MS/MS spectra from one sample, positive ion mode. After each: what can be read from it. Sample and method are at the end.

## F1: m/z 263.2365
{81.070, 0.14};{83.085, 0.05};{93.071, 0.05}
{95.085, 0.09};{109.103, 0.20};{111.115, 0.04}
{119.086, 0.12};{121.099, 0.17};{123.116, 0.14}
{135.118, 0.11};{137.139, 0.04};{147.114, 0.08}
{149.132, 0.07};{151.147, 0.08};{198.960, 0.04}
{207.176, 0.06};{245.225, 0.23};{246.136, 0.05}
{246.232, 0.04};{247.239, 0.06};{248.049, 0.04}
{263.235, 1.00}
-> Ion formula C18H31O+; adduct and structure open. May be an in-source fragment. Estimated probability 1.00. Eluted at 427 s.
Peak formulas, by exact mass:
263.235: C18H31O+ precursor
245.225: C18H29+ (H2O lost)
207.176: C14H23O+ (C4H8 lost)
151.147: C11H19+ (C7H12O lost)
149.132: C11H17+ (C7H14O lost)
135.118: C10H15+ (C8H16O lost)
123.116: C9H15+ (C9H16O lost)
119.086: C9H11+ (C9H20O lost)
95.085: C7H11+ (C11H20O lost)
83.085: C6H11+ (C12H20O lost)
81.070: C6H9+ (C12H22O lost)

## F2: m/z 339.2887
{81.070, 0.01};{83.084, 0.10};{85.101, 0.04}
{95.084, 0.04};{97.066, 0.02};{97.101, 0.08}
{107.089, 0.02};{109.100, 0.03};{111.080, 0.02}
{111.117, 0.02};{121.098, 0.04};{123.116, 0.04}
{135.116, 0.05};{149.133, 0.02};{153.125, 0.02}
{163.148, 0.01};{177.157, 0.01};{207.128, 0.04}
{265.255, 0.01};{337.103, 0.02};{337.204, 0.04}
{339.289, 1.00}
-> Ion formula C21H39O3+; adduct and structure open. Estimated probability 0.99. Eluted at 428 s.
Peak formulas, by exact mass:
339.289: C21H39O3+ precursor
163.148: C12H19+ (C9H20O3 lost)
149.133: C11H17+ (C10H22O3 lost)
135.116: C10H15+
123.116: C9H15+
111.117: C8H15+
111.080: C7H11O+
109.100: C8H13+
97.101: C7H13+
97.066: C6H9O+
95.084: C7H11+
85.101: C6H13+
83.084: C6H11+
81.070: C6H9+

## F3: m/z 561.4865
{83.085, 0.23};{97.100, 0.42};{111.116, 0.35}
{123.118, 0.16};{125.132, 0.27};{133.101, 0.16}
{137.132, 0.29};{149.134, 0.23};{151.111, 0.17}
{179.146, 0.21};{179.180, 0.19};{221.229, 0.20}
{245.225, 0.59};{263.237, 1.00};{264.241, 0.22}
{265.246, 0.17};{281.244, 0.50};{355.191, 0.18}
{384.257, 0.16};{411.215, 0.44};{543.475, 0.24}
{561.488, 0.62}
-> Ion formula C36H65O4+; adduct and structure open. Estimated probability 1.00. Eluted at 429 s.
Peak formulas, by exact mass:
561.488: C36H65O4+ precursor
543.475: C36H63O3+ (H2O lost)
263.237: C18H31O+
245.225: C18H29+
179.180: C13H23+
151.111: C10H15O+
137.132: C10H17+
133.101: C10H13+
125.132: C9H17+
111.116: C8H15+
97.100: C7H13+
83.085: C6H11+

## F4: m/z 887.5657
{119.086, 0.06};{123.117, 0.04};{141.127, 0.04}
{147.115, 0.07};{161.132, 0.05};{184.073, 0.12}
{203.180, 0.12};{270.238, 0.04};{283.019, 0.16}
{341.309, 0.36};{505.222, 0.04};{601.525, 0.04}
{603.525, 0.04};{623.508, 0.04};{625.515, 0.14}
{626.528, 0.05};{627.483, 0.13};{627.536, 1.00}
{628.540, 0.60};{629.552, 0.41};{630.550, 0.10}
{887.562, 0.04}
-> Ion C47H84O13P+, likely [M+H]+ of C47H83O13P; structure open. Class: Glycerophospholipids. Estimated probability 0.93. Eluted at 444 s.
Peak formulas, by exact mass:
887.562: C47H84O13P+ precursor
629.552: C41H73O4+
627.536: C41H71O4+
627.483: C36H67O8+
623.508: C34H71O9+
505.222: C23H38O10P+
283.019: C8H12O9P+
203.180: C15H23+
161.132: C12H17+
123.117: C9H15+
119.086: C9H11+

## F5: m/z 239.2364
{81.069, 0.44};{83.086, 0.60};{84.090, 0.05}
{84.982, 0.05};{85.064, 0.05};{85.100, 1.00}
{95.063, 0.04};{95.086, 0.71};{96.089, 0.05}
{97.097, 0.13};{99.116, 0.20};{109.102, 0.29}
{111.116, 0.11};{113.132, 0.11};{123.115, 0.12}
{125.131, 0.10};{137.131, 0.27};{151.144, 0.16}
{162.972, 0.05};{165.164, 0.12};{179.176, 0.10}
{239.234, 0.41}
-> Ion formula C16H31O+; adduct and structure open. Class: Fatty Acyls. May be an in-source fragment. Estimated probability 1.00. Eluted at 464 s.
Peak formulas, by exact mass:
239.234: C16H31O+ precursor
165.164: C12H21+ (C4H10O lost)
125.131: C9H17+ (C7H14O lost)
123.115: C9H15+ (C7H16O lost)
113.132: C8H17+ (C8H14O lost)
111.116: C8H15+ (C8H16O lost)
109.102: C8H13+ (C8H18O lost)
99.116: C7H15+ (C9H16O lost)
95.086: C7H11+ (C9H20O lost)
85.100: C6H13+ (C10H18O lost)
85.064: C5H9O+ (C11H22 lost)
83.086: C6H11+ (C10H20O lost)
81.069: C6H9+ (C10H22O lost)

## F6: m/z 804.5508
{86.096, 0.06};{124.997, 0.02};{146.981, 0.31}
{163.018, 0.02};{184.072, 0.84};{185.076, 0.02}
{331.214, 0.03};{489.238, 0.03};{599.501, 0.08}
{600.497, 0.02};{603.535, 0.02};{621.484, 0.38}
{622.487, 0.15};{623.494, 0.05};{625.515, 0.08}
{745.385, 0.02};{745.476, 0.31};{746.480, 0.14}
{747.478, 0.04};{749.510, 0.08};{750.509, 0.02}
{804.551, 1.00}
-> Ion formula C44H80NNaO8P+; adduct and structure open. Class: Glycerophospholipids. Estimated probability 0.98. Eluted at 464 s.
Peak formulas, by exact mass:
804.551: C44H80NNaO8P+ precursor
745.476: C41H71NaO8P+ (C3H9N lost)
146.981: C2H5NaO4P+
86.096: C5H12N+

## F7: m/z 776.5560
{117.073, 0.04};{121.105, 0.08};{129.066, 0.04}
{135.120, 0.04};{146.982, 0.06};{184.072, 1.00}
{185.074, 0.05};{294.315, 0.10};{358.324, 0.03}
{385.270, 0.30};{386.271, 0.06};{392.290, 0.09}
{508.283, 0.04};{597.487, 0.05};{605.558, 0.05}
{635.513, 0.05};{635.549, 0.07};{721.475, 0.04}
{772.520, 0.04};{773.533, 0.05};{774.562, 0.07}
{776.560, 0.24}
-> Ion formula C45H79NO7P+; adduct and structure open. Class: Glycerophospholipids. Estimated probability 0.96. Eluted at 473 s.
Peak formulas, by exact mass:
776.560: C45H79NO7P+ precursor
635.549: C40H76O3P+ (C5H3NO4 lost)
635.513: C39H72O4P+ (C6H7NO3 lost)
392.290: C20H43NO4P+
294.315: C20H40N+
184.072: C5H15NO4P+

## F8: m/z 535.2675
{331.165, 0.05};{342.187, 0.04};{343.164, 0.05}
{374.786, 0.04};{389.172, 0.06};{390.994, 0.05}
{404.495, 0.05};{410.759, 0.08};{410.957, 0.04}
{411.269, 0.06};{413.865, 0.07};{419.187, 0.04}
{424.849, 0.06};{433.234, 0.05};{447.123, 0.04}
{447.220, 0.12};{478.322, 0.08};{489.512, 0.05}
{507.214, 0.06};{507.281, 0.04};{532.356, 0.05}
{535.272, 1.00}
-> Unassigned. Eluted at 473 s.

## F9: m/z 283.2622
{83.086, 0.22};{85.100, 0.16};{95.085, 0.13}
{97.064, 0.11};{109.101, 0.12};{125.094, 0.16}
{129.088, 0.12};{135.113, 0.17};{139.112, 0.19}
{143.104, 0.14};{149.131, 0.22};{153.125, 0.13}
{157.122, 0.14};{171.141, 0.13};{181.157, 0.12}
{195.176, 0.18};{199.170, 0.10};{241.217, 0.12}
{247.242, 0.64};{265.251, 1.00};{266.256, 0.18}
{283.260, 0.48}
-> Ion formula C18H35O2+; adduct and structure open. Estimated probability 1.00. Eluted at 478 s.
Peak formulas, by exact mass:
283.260: C18H35O2+ precursor
265.251: C18H33O+ (H2O lost)
247.242: C18H31+ (2 H2O lost)
241.217: C15H29O2+ (C3H6 lost)
199.170: C12H23O2+ (C6H12 lost)
181.157: C12H21O+ (C6H14O lost)
157.122: C9H17O2+ (C9H18 lost)
139.112: C9H15O+ (C9H20O lost)
109.101: C8H13+ (C10H22O2 lost)
97.064: C6H9O+ (C12H26O lost)
95.085: C7H11+ (C11H24O2 lost)
85.100: C6H13+ (C12H22O2 lost)
83.086: C6H11+

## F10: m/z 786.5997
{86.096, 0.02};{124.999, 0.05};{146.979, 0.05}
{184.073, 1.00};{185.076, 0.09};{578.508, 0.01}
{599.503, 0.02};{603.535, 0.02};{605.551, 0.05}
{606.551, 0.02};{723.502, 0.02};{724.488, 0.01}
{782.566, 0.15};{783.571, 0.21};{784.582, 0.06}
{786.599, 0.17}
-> Ion formula C44H85NO8P+; adduct and structure open. Estimated probability 1.00. Eluted at 483 s.
Peak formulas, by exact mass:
786.599: C44H85NO8P+ precursor
605.551: C39H73O4+ (C5H12NO4P lost)
184.073: C5H15NO4P+
124.999: C2H6O4P+

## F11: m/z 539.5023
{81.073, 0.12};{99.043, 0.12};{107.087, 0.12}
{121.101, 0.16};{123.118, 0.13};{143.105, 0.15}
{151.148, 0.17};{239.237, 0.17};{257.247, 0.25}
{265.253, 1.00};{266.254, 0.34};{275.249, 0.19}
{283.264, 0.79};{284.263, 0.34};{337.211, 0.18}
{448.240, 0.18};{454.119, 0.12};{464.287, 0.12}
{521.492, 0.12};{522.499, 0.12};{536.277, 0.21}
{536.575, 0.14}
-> Ion formula C34H67O4+; adduct and structure open. Estimated probability 0.97. Eluted at 483 s.
Peak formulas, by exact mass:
521.492: C34H65O3+ (H2O lost)
283.264: C18H35O2+
265.253: C18H33O+
257.247: C16H33O2+
239.237: C16H31O+
151.148: C11H19+
121.101: C9H13+
107.087: C8H11+
99.043: C5H7O2+

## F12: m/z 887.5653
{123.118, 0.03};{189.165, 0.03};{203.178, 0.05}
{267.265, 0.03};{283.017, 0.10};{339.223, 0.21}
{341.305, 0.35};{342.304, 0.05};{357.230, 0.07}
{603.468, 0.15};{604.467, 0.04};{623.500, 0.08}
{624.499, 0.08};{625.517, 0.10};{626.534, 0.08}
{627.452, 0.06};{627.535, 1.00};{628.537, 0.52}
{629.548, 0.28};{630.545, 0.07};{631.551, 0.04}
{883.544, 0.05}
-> Ion C47H84O13P+, likely [M+H]+ of C47H83O13P; structure open. Estimated probability 0.93. Eluted at 485 s.
Peak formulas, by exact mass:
629.548: C41H73O4+
627.535: C41H71O4+
341.305: C21H41O3+
283.017: C15H8O4P+
203.178: C15H23+

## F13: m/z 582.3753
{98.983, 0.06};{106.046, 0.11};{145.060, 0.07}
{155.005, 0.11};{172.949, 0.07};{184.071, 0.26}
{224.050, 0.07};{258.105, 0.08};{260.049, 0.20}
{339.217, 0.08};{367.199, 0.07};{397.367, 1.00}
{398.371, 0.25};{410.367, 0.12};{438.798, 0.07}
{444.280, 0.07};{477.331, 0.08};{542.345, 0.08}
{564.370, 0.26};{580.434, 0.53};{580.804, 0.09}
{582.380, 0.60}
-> Ion formula C28H57NO9P+; adduct and structure open. Class: Glycerophospholipids. Estimated probability 0.99. Eluted at 486 s.
Peak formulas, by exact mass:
582.380: C28H57NO9P+ precursor
542.345: C25H53NO9P+ (C3H4 lost)
477.331: C25H50O6P+ (C3H7NO3 lost)
397.367: C25H49O3+ (C3H8NO6P lost)
172.949: CH2O8P+
98.983: H4O4P+

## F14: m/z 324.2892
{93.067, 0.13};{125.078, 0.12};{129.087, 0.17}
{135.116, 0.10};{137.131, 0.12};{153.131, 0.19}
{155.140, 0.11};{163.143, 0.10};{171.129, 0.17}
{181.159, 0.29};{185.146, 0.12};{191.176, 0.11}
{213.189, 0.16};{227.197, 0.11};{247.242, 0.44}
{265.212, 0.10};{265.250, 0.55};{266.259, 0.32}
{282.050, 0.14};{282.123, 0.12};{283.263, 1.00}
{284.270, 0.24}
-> Ion formula C20H38NO2+; adduct and structure open. Estimated probability 0.98. Eluted at 495 s.
Peak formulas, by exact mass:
283.263: C18H35O2+ (C2H3N lost)
247.242: C18H31+ (C2H7NO2 lost)
181.159: C12H21O+ (C8H17NO lost)
137.131: C10H17+ (C10H21NO2 lost)
135.116: C10H15+ (C10H23NO2 lost)

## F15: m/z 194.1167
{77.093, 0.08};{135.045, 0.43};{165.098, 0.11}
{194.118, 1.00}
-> Ion formula C11H16NO2+; adduct and structure open. Estimated probability 0.96. Eluted at 522 s.
Peak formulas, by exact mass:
194.118: C11H16NO2+ precursor
135.045: C8H7O2+ (C3H9N lost)

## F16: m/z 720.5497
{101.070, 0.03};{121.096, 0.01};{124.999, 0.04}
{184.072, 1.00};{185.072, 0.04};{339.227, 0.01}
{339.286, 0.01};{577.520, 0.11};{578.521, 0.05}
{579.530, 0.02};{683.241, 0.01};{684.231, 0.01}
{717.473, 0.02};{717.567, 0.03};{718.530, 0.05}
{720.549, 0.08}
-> Level 3: PC 31:0 | C39H78NO8P | [M+H]+. Eluted at 592 s.
Peak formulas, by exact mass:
720.549: C39H79NO8P+ precursor
577.520: C37H69O4+ (C2H10NO4P lost)
184.072: C5H15NO4P+
124.999: C2H6O4P+

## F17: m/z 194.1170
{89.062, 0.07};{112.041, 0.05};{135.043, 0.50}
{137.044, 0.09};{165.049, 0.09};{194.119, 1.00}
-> Ion formula C11H16NO2+; adduct and structure open. Estimated probability 0.91. Eluted at 593 s.
Peak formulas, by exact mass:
194.119: C11H16NO2+ precursor
135.043: C8H7O2+ (C3H9N lost)

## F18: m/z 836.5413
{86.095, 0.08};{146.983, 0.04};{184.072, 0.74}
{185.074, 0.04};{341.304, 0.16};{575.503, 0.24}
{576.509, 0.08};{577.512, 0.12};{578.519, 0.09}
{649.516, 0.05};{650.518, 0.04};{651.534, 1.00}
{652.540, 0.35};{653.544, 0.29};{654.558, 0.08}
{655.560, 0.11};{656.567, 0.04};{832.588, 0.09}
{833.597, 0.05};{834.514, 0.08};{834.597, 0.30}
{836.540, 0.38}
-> Ion C46H79NO10P+, likely [M+H]+ of C46H78NO10P; structure open. Class: Glycerophospholipids. Estimated probability 0.95. Eluted at 609 s.
Peak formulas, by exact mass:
836.540: C46H79NO10P+ precursor
575.503: C37H67O4+
341.304: C21H41O3+
184.072: C5H15NO4P+
146.983: C4H4O4P+
86.095: C5H12N+

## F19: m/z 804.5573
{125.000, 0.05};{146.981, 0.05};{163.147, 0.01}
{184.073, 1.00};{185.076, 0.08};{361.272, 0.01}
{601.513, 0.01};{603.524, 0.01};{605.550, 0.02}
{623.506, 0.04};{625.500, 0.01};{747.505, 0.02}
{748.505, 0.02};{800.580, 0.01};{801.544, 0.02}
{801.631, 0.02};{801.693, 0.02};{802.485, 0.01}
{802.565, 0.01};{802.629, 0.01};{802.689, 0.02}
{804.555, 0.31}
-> Lipid PC 38:7 (C46H78NO8P, [M+H]+); chains and positions are not fixed. Estimated probability 0.96. Eluted at 612 s.
Peak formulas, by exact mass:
804.555: C46H79NO8P+ precursor
184.073: C5H15NO4P+
125.000: C2H6O4P+

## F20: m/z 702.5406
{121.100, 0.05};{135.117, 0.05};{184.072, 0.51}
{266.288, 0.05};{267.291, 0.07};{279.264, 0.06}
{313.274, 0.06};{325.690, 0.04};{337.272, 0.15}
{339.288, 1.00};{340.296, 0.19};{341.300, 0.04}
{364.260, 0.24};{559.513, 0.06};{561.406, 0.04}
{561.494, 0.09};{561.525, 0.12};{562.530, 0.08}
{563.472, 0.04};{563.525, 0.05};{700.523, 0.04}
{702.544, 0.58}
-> Ion formula C39H77NO7P+; adduct and structure open. Class: Glycerophospholipids. Estimated probability 1.00. Eluted at 615 s.
Peak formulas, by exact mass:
702.544: C39H77NO7P+ precursor
562.530: C33H73NO3P+ (C6H4O4 lost)
561.525: C37H69O3+ (C2H8NO4P lost)
339.288: C21H39O3+
337.272: C21H37O3+
313.274: C19H37O3+
184.072: C5H15NO4P+
135.117: C10H15+
121.100: C9H13+

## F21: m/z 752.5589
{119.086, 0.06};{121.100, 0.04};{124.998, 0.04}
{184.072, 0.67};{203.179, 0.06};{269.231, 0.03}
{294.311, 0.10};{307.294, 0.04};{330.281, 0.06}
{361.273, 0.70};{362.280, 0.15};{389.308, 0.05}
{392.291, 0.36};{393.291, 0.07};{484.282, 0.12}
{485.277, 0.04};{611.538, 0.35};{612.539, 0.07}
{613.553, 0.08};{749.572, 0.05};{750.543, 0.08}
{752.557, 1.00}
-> Ion formula C43H79NO7P+; adduct and structure open. Class: Glycerophospholipids. Estimated probability 1.00. Eluted at 622 s.
Peak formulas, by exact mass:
752.557: C43H79NO7P+ precursor
613.553: C41H73O3+ (C2H6NO4P lost)
611.538: C41H71O3+ (C2H8NO4P lost)
484.282: C25H43NO6P+
362.280: C19H41NO3P+
361.273: C23H37O3+
203.179: C15H23+
184.072: C5H15NO4P+
121.100: C9H13+
119.086: C9H11+

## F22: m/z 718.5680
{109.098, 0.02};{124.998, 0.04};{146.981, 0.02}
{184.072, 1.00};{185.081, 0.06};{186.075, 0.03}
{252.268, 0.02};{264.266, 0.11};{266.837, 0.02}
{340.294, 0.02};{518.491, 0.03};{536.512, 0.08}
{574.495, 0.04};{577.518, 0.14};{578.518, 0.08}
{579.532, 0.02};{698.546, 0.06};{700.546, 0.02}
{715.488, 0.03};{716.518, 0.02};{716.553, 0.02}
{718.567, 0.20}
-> Ion C40H81NO7P+, likely [M+H]+ of C40H80NO7P; structure open. Class: Glycerophospholipids. Estimated probability 0.93. Eluted at 635 s.
Peak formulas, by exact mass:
718.567: C40H81NO7P+ precursor
577.518: C37H69O4+ (C3H12NO3P lost)
574.495: C33H69NO4P+ (C7H12O3 lost)
185.081: C9H13O4+
184.072: C5H15NO4P+

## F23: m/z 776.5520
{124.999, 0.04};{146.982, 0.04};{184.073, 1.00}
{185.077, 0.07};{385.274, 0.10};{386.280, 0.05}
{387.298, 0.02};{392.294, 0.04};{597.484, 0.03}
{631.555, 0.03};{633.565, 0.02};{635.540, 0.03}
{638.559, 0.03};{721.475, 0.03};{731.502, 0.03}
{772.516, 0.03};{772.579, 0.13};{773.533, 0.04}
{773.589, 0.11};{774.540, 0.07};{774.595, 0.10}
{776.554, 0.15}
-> Ion C45H79NO7P+, likely [M+H]+ of C45H78NO7P; structure open. Class: Glycerophospholipids. Estimated probability 0.91. Eluted at 648 s.
Peak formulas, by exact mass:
776.554: C45H79NO7P+ precursor
385.274: C25H37O3+
184.073: C5H15NO4P+
124.999: C2H6O4P+

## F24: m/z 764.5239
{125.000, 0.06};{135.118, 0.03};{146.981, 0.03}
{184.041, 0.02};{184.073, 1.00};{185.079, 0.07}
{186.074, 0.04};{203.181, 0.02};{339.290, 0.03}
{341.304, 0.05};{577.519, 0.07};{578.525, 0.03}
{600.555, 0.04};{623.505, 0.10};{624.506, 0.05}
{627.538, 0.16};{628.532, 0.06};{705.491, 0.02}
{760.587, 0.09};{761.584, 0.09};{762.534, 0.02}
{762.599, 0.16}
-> Ion formula C43H75NO8P+; adduct and structure open. Class: Glycerophospholipids. Estimated probability 0.99. Eluted at 649 s.
Peak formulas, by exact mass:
627.538: C41H71O4+ (C2H4NO4P lost)
623.505: C41H67O4+ (C2H8NO4P lost)
577.519: C37H69O4+ (C6H6NO4P lost)
341.304: C21H41O3+
184.073: C5H15NO4P+
125.000: C2H6O4P+

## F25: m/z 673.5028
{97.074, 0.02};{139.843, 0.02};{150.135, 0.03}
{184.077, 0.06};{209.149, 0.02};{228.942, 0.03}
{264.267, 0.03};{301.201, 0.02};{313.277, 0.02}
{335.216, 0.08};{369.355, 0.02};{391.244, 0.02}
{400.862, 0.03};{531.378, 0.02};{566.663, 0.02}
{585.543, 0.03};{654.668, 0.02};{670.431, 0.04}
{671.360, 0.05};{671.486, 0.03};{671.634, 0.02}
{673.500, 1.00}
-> Unassigned. Eluted at 654 s.

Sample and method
Sample origin: Mus musculus
MS platform: maXis
Project: CalTech murine model autism study
